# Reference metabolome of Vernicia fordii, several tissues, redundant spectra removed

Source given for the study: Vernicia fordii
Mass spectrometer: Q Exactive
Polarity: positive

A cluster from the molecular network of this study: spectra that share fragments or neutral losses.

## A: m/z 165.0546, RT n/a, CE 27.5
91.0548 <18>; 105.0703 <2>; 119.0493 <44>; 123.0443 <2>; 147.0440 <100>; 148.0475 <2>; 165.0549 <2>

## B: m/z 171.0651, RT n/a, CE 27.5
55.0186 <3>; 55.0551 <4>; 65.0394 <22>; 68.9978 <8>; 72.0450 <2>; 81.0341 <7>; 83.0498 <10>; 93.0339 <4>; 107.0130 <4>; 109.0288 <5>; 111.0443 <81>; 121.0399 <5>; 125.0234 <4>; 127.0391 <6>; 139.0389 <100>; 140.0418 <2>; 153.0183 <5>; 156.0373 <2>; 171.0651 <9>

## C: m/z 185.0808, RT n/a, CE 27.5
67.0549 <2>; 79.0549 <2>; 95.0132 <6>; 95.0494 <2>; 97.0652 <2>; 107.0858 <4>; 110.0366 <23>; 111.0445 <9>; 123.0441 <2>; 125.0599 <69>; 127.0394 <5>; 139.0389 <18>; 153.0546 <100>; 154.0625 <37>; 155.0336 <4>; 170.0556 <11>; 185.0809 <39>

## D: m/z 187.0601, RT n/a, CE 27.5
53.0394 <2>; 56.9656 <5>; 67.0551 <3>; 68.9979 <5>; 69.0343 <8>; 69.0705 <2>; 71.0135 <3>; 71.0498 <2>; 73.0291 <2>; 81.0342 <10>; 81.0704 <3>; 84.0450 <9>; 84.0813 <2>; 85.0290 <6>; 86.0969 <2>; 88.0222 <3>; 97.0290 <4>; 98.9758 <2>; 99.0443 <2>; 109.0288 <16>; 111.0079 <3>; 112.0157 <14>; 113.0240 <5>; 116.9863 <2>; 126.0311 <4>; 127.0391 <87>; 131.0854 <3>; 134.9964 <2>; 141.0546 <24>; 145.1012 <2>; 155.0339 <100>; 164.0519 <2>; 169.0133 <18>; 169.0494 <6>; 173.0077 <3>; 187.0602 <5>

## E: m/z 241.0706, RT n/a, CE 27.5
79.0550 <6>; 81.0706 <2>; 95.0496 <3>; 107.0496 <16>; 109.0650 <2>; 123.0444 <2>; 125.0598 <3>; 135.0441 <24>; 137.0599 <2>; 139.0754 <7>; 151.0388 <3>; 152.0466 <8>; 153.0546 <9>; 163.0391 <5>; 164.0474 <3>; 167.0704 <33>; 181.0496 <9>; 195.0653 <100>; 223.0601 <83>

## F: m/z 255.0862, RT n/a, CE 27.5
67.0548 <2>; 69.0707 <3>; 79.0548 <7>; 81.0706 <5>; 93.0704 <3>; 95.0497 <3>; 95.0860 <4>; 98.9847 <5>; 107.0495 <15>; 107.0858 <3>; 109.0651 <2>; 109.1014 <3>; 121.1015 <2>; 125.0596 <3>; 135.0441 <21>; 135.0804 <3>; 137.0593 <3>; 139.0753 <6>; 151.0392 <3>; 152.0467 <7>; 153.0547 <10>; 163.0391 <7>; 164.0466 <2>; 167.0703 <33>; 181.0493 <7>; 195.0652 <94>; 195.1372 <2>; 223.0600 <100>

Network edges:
E = A +C2H4O3 (76.0160)
F = E +CH2 (14.0156)
F = C +C3H2O2 (70.0054)
C = B +CH2 (14.0157)
D = C +O -CH2 (1.9793)

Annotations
A: Level 2: p-coumaric acid | C9H8O3 | [M+H]+ | O=C(O)C=Cc1ccc(O)cc1 Alternative with the same formula: 3-hydroxycinnamic acid (O=C(O)C=Cc1cccc(O)c1).
E: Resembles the [M+H]+ spectrum of 6-hydroxy-8-methoxy-3-methyl-3,4-dihydroisocoumarin (COc1cc(O)cc2c1C(=O)OC(C)C2, m/z 209.0808); the precursor differs by +O2. (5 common, 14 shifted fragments) Likely C11H12O6, observed as [M+H]+. Most simply two more oxygens, position undetermined. The link is tentative.
F: Assigned ions: 223.0600 C11H11O5+, 195.0652 C10H11O4+, 167.0703 C9H11O3+. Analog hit: 2,6-Dimethoxy-4-methylphenol | COc1cc(C)cc(OC)c1O | [M+H]+ | delta +86.0004 | +C3H2O3. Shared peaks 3, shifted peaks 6. Ion C12H15O6+, neutral C12H14O6. The link is tentative.
C: Fragment formulas: 153.0546 C8H9O3+, 139.0389 C7H7O3+, 125.0599 C7H9O2+. Putatively 3,4,5-Trimethoxyphenol (C9H12O4, [M+H]+): COc1cc(O)cc(OC)c1OC
B: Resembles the [M+H]+ spectrum of 2,6-Dimethoxy-4-methylphenol (COc1cc(C)cc(OC)c1O, m/z 169.0859); the precursor differs by +O -CH2. 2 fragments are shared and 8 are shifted. Likely C8H10O4, observed as [M+H]+. The scaffold is a hypothesis.
D: C8H11O5+; most likely C8H10O5 as [M+H]+. No structure assigned.
